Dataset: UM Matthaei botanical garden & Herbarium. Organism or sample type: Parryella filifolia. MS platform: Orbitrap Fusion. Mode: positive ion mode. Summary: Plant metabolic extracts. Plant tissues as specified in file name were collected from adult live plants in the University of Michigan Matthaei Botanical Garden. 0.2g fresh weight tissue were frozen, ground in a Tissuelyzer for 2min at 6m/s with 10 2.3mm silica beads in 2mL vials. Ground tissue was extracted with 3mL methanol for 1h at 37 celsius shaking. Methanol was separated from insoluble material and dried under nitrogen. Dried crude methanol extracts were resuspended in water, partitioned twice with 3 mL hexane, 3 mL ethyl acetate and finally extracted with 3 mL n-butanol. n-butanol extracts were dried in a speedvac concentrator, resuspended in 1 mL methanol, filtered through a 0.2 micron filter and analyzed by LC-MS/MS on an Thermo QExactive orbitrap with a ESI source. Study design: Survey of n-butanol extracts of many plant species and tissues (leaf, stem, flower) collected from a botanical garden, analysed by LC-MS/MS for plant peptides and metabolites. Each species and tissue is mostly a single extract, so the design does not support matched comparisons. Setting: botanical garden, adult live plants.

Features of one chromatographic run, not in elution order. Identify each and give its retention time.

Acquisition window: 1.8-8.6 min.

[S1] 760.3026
85.0290 3
167.0703 19 C9H11O3+
173.0597 13 C11H9O2+
190.0619 3
205.0859 100 C12H13O3+
217.0858 19 C13H13O3+
219.1016 3 C13H15O3+
235.0962 27 C13H15O4+
247.0960 8 C14H15O4+
265.1071 35 C14H17O5+
288.8309 2
315.0506 7
330.1093 5
331.1179 4 C18H19O6+
351.1221 4 C21H19O5+
383.1477 12 C22H23O6+
395.0584 2
401.1609 12 C22H25O7+
513.0986 3
747.6912 3
-> [M+NH4]+ of Eleutheroside E (C34H46O18); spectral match. COc1cc(C2OCC3C(c4cc(OC)c(OC5OC(CO)C(O)C(O)C5O)c(OC)c4)OCC23)cc(OC)c1OC1OC(CO)C(O)C(O)C1O Regioisomers cannot be ruled out by MS2. Retention time: 4.0 min.

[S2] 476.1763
57.0343 3
69.0342 18 C4H5O+
85.0289 16 C4H5O2+
87.0445 35 C4H7O2+
97.0288 39 C5H5O2+
115.0392 98 C5H7O3+
127.0391 5 C6H7O3+
133.0495 95 C5H9O4+
145.0497 10 C6H9O4+
147.0439 84 C9H7O2+
150.0760 30 C5H12NO4+
165.0546 100 C9H9O3+
180.0861 5 C6H14NO5+
189.0546 12 C11H9O3+
207.0651 17 C11H11O4+
243.0644 7 C14H11O4+
259.0810 3
261.0756 3
279.0854 8 C14H15O6+
-> The ion is C20H30NO12+. (p = 1.00). Retention time: 3.7 min.

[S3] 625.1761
103.9411 3
252.7304 5
279.0680 4
301.0701 14 C16H13O6+
317.0616 6
325.0714 8 C18H13O6+
337.0721 5 C19H13O6+
355.0809 38 C19H15O7+
367.0808 21 C20H15O7+
379.0812 13
385.0496 4
385.0902 17 C20H17O8+
391.0808 4
409.0914 49
421.0922 12
433.0909 15
439.1017 46
451.1004 31
457.1125 44 C23H21O10+
463.1118 5
469.1129 37
475.1132 5
487.1230 100 C24H23O11+
493.1126 11 C26H21O10+
505.1336 28 C24H25O12+
511.1241 25 C26H23O11+
517.1154 4
523.1198 5
529.1354 23 C26H25O12+ (loss of C2H8O4)
535.1210 10
541.1335 19 C27H25O12+ (loss of CH8O4)
553.1316 24 C28H25O12+ (loss of H8O4)
559.1433 11 C27H27O13+ (loss of CH6O3)
571.1454 37 C28H27O13+ (loss of 3 H2O)
589.1542 35 C28H29O14+ (loss of 2 H2O)
607.1698 25
-> The ion is C28H33O16+. (p = 1.00). Retention time: 3.5 min.

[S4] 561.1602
231.0287 14 C12H7O5+
261.0403 8 C13H9O6+
273.0398 15 C14H9O6+
285.0392 54 C15H9O6+
291.0482 8
297.0396 12 C16H9O6+
297.0753 10 C17H13O5+
299.0541 9 C16H11O6+
315.0497 15 C16H11O7+
327.0492 84 C17H11O7+
339.0507 9 C18H11O7+
345.0606 24 C17H13O8+
351.0861 43 C20H15O6+
357.0599 28 C18H13O8+
363.0703 100 C17H15O9+
369.0601 17 C19H13O8+
375.0722 18 C18H15O9+
381.0982 22 C21H17O7+
387.0717 17 C19H15O9+
393.0911 35
405.0827 73 C19H17O10+
411.1055 24
417.0952 26 C24H17O7+
423.0924 25 C19H19O11+
427.1038 8 C22H19O9+
429.1177 67 C22H21O9+
441.1031 43 C19H21O12+
447.1083 42 C25H19O8+
459.1093 14 C26H19O8+
465.1182 14 C25H21O9+ (loss of C2H8O4)
477.1180 17 C26H21O9+ (loss of CH8O4)
483.1273 22 C25H23O10+ (loss of C2H6O3)
495.1276 34 C26H23O10+ (loss of CH6O3)
507.1298 14 C27H23O10+ (loss of 3 H2O)
525.1371 23 C27H25O11+ (loss of 2 H2O)
543.1497 31 C27H27O12+ (loss of H2O)
-> Likely formula C27H28O13 ([M+H]+, ion C27H29O13+). (p = 0.77). Retention time: 3.6 min.

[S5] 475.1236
82.9193 2
88.0766 2
98.9762 3
103.0392 3
119.8382 2
144.9812 4
151.1260 2
158.9961 19
177.0071 8
205.0023 10
219.0177 9
223.0130 4
245.7795 2
265.0231 9
294.0519 4
307.0590 27 C18H11O5+
309.1367 22
313.0710 5 C17H13O6+
325.0705 30 C18H13O6+
327.1468 15
337.0703 100 C19H13O6+
355.0810 76 C19H15O7+
355.1258 3
365.1031 2
367.0815 4 C20H15O7+
369.1587 16
379.0809 33 C21H15O7+ (loss of C2H8O4)
391.0815 14 C22H15O7+ (loss of CH8O4)
403.0816 8 C23H15O7+ (loss of H8O4)
409.0918 7 C22H17O8+ (loss of CH6O3)
421.0917 24 C23H17O8+ (loss of 3 H2O)
429.0515 3
429.1805 3
439.1024 26 C23H19O9+ (loss of 2 H2O)
457.1133 40 C23H21O10+ (loss of H2O)
475.1210 12 C23H23O11+ (precursor)
-> Likely formula C23H22O11 ([M+H]+, ion C23H23O11+). (p = 0.94). Retention time: 3.8 min.

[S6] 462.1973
86.0970 42 C5H12N+
121.0646 11 C8H9O+
132.1020 100 C6H14NO2+
138.0913 6 C8H12NO+
282.1333 20 C14H20NO5+
336.6725 3
425.0099 2
444.1843 11
-> Level 4: C20H32NO11+. Retention time: 2.3 min.

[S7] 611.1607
287.0541 2
311.0544 14 C17H11O6+
323.0548 19 C18H11O6+
329.0650 3
341.0652 63 C18H13O7+
353.0654 35 C19H13O7+
365.0654 19
371.0757 37 C19H15O8+
377.0652 9
381.0968 3
383.0761 3
391.0810 4
395.0759 66
401.0674 3
407.0757 30
419.0758 25
425.0862 59
437.0860 35
443.0971 51 C22H19O10+
449.0874 5 C24H17O9+
455.0970 49
461.0877 9 C25H17O9+
473.1076 100 C23H21O11+
479.0977 12 C25H19O10+
491.1172 17 C23H23O12+
497.1073 31 C25H21O11+
503.0963 6
509.1083 4
515.1174 17 C25H23O12+ (loss of C2H8O4)
521.1064 10 C27H21O11+ (loss of H10O5)
527.1180 22 C26H23O12+ (loss of CH8O4)
539.1181 23 C27H23O12+ (loss of H8O4)
545.1290 7 C26H25O13+ (loss of CH6O3)
557.1282 27 C27H25O13+ (loss of 3 H2O)
575.1392 21 C27H27O14+ (loss of 2 H2O)
593.1485 9 C27H29O15+ (loss of H2O)
-> The ion is C27H31O16+. (p = 1.00). Retention time: 1.9 min.

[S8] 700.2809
73.9632 3
82.9183 3
85.0288 5 C4H5O2+
137.0596 50 C8H9O2+
145.0495 4
175.0753 100 C11H11O2+
187.0753 22 C12H11O2+
189.0907 9 C12H13O2+
205.0856 34 C12H13O3+
217.0860 5 C13H13O3+
235.0963 46 C13H15O4+
248.2492 3
271.0968 9 C16H15O4+
291.1006 8 C19H15O3+
310.1956 3
311.1292 5 C19H19O4+
323.1273 13 C20H19O4+
341.1383 21 C20H21O5+
385.7092 3
-> Pinoresinol diglucoside, C32H42O16, [M+NH4]+, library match (level 2). SMILES COc1cc(C2OCC3C(c4ccc(OC5OC(CO)C(O)C(O)C5O)c(OC)c4)OCC23)ccc1OC1OC(CO)C(O)C(O)C1O A positional isomer or stereoisomer could give the same spectrum. Retention time: 3.9 min.

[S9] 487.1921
81.0340 5 C5H5O+
99.0444 3
191.0814 45 C10H11N2O2+
289.1176 3
307.1284 51 C15H19N2O5+
309.0635 2
325.1391 100 C15H21N2O6+
327.0741 5
441.1070 17
-> The ion is C21H31N2O11+. (p = 0.94). Retention time: 3.7 min.

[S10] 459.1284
85.0292 2
103.0392 4 C4H7O3+
147.0438 3
189.0188 2
195.0294 3
205.0130 3
207.0288 14 C10H7O5+
219.0287 40 C11H7O5+
223.0232 3
225.0397 7 C10H9O6+
233.0455 3
261.0393 100 C13H9O6+
273.0393 17 C14H9O6+
275.0553 2
285.0390 14 C15H9O6+
291.0501 13 C14H11O7+
297.0776 2
303.0498 45 C15H11O7+
309.0753 5 C18H13O5+
321.0598 27 C15H13O8+
325.0699 8 C18H13O6+
327.0859 32 C18H15O6+
339.0810 33
381.0965 19 C21H17O7+ (loss of C2H6O3)
393.0965 21 C22H17O7+ (loss of CH6O3)
405.0968 7 C23H17O7+ (loss of 3 H2O)
411.1103 2
423.1066 4 C23H19O8+ (loss of 2 H2O)
441.1198 8 C23H21O9+ (loss of H2O)
459.1271 5 C23H23O10+ (precursor)
-> The ion is C23H23O10+. (p = 0.99). Retention time: 3.6 min.
